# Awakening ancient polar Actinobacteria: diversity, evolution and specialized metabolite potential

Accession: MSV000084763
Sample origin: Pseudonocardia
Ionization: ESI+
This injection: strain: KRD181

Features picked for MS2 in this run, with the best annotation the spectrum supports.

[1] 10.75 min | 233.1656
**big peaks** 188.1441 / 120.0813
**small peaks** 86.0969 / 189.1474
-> The ion is C14H21N2O+. Likely class: Carboxylic acids and derivatives.
Annotated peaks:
188.1441 = C13H18N+ (CH3NO lost)
120.0813 = C8H10N+
86.0969 = C5H12N+

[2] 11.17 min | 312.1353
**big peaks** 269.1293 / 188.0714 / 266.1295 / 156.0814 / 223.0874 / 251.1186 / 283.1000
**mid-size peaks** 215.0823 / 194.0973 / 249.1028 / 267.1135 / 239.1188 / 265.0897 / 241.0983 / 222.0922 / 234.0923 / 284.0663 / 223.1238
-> Likely formula C17H17N3O3 ([M+H]+, ion C17H18N3O3+).
Annotated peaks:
269.1293 = C16H17N2O2+ (HNCO lost)
267.1135 = C16H15N2O2+ (CH3NO lost)
266.1295 = C16H16N3O+ (CH2O2 lost)
251.1186 = C16H15N2O+ (CH3NO2 lost)
249.1028 = C16H13N2O+ (CH5NO2 lost)
241.0983 = C14H13N2O2+ (C3H5NO lost)
239.1188 = C15H15N2O+ (C2H3NO2 lost)
234.0923 = C16H12NO+ (CH6N2O2 lost)
223.1238 = C15H15N2+ (C2H3NO3 lost)
223.0874 = C14H11N2O+ (C3H7NO2 lost)
222.0922 = C15H12NO+ (C2H6N2O2 lost)
215.0823 = C12H11N2O2+ (C5H7NO lost)
194.0973 = C14H12N+
188.0714 = C11H10NO2+
156.0814 = C11H10N+

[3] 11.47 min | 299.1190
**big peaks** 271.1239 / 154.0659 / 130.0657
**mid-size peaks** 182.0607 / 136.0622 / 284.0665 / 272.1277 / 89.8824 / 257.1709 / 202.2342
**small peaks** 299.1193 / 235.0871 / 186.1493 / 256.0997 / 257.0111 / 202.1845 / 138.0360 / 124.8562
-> The ion is C20H15N2O+.
Annotated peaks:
299.1193 = C20H15N2O+ precursor
271.1239 = C19H15N2+ (CO lost)
235.0871 = C15H11N2O+ (C5H4 lost)
182.0607 = C12H8NO+
154.0659 = C11H8N+
130.0657 = C9H8N+

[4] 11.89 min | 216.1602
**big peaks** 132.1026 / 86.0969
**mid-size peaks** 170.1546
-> Likely formula C11H21NO3 ([M+H]+, ion C11H22NO3+). Likely class: Carboxylic acids and derivatives.
Possible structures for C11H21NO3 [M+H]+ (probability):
4-methyl-2-(3-methylbutanoylamino)pentanoic acid, CC(C)CC(=O)NC(CC(C)C)C(=O)O (in silico), p=0.05
4-methyl-2-(2-methylbutanoylamino)pentanoic acid, CCC(C)C(=O)NC(CC(C)C)C(=O)O, p=0.05
not listed, p=0.90
Annotated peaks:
170.1546 = C10H20NO+ (CH2O2 lost)
132.1026 = C6H14NO2+ (C5H8O lost)
86.0969 = C5H12N+

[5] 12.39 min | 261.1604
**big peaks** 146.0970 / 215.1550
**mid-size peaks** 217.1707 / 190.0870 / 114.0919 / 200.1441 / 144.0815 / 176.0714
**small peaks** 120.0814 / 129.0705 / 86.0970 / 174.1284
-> Level 4: C15H20N2O2 | [M+H]+.
Annotated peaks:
217.1707 = C14H21N2+ (CO2 lost)
215.1550 = C14H19N2+ (CH2O2 lost)
200.1441 = C14H18N+ (CH3NO2 lost)
190.0870 = C11H12NO2+ (C4H9N lost)
176.0714 = C10H10NO2+ (C5H11N lost)
174.1284 = C12H16N+ (C3H5NO2 lost)
146.0970 = C10H12N+
144.0815 = C10H10N+
129.0705 = C10H9+
120.0814 = C8H10N+
114.0919 = C6H12NO+
86.0970 = C5H12N+

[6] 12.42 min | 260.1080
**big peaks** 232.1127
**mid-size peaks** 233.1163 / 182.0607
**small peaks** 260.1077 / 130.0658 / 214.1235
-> The ion is C18H14NO+.
Possible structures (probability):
O=C(C=Cc1ccccc1)c1ccnc2ccccc12 as [M+H]+ (in silico), p=0.08
2-hydroxy-N-naphthalen-2-yl-2-phenylacetamide, O=C(Nc1ccc2ccccc2c1)C(O)c1ccccc1 as [M+H-H2O]+, p=0.04
not listed, p=0.88
Annotated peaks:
260.1077 = C18H14NO+ precursor
232.1127 = C17H14N+ (CO lost)
182.0607 = C12H8NO+ (C6H6 lost)
130.0658 = C9H8N+

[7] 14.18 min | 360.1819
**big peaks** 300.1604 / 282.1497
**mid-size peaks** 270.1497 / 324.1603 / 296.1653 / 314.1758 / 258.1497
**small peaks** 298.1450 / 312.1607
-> Likely formula C20H25NO5 ([M+H]+, ion C20H26NO5+).
Annotated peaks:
324.1603 = C20H22NO3+ (2 H2O lost)
314.1758 = C19H24NO3+ (CH2O2 lost)
312.1607 = C19H22NO3+ (CH4O2 lost)
300.1604 = C18H22NO3+ (C2H4O2 lost)
298.1450 = C18H20NO3+ (C2H6O2 lost)
296.1653 = C19H22NO2+ (CH2O2 + H2O lost)
282.1497 = C18H20NO2+ (C2H6O3 lost)
270.1497 = C17H20NO2+ (C3H6O3 lost)
258.1497 = C16H20NO2+

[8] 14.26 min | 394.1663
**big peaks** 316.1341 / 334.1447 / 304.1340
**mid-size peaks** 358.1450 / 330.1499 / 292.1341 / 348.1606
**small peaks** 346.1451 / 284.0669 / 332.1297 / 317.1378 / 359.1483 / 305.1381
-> Likely formula C23H23NO5 ([M+H]+, ion C23H24NO5+).
Annotated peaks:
358.1450 = C23H20NO3+ (2 H2O lost)
348.1606 = C22H22NO3+ (CH2O2 lost)
346.1451 = C22H20NO3+ (CH4O2 lost)
334.1447 = C21H20NO3+ (C2H4O2 lost)
332.1297 = C21H18NO3+ (C2H6O2 lost)
330.1499 = C22H20NO2+ (CH2O2 + H2O lost)
316.1341 = C21H18NO2+ (C2H6O3 lost)
304.1340 = C20H18NO2+ (C3H6O3 lost)
292.1341 = C19H18NO2+

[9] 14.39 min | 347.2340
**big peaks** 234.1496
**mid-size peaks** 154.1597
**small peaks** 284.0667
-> Likely formula C20H30N2O3 ([M+H]+, ion C20H31N2O3+). Likely class: Carboxylic acids and derivatives.
Possible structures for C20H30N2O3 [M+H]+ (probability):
CC(C)CC(NC(Cc1ccccc1)C(=O)N1CCCCC1)C(=O)O (in silico), p=0.11
not listed, p=0.89
Annotated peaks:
234.1496 = C14H20NO2+
154.1597 = C10H20N+

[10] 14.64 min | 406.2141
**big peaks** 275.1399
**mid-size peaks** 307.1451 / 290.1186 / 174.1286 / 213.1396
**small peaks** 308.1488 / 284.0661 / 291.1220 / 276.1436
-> Likely formula C24H27N3O3 ([M+H]+, ion C24H28N3O3+).
Possible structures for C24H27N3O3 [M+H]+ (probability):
CC(C)C(NC(=O)C1Cc2c([nH]c3ccccc23)C(Cc2ccccc2)N1)C(=O)O (in silico), p=0.16
CC(C)C1NC(C(=O)NC(Cc2ccccc2)C(=O)O)Cc2c1[nH]c1ccccc21 (in silico), p=0.03
not listed, p=0.81
Annotated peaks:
307.1451 = C19H19N2O2+ (C5H9NO lost)
290.1186 = C19H16NO2+
275.1399 = C15H19N2O3+
213.1396 = C14H17N2+
174.1286 = C12H16N+

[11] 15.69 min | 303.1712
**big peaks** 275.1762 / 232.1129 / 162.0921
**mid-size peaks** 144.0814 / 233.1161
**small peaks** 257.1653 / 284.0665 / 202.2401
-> Best ion formula, uncertain: C17H23N2O3+.
Annotated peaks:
275.1762 = C16H23N2O2+ (CO lost)
257.1653 = C16H21N2O+ (CH2O2 lost)
232.1129 = C17H14N+ (H9NO3 lost)
162.0921 = C10H12NO+
144.0814 = C10H10N+

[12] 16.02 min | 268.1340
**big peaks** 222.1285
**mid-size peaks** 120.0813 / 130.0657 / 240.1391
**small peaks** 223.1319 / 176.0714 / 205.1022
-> Likely formula C17H17NO2 ([M+H]+, ion C17H18NO2+).
Possible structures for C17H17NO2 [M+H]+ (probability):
2-(1,3-dihydroisoindol-2-yl)-3-phenylpropanoic acid, O=C(O)C(Cc1ccccc1)N1Cc2ccccc2C1, p=0.17
1-benzyl-1,2,3,4-tetrahydroisoquinoline-3-carboxylic acid, O=C(O)C1Cc2ccccc2C(Cc2ccccc2)N1, p=0.06
O=C(O)C(Cc1ccccc1)NC=Cc1ccccc1 (in silico), p=0.03
not listed, p=0.74
Annotated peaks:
240.1391 = C16H18NO+ (CO lost)
222.1285 = C16H16N+ (CH2O2 lost)
205.1022 = C16H13+ (CH5NO2 lost)
176.0714 = C10H10NO2+ (C7H8 lost)
130.0657 = C9H8N+
120.0813 = C8H10N+
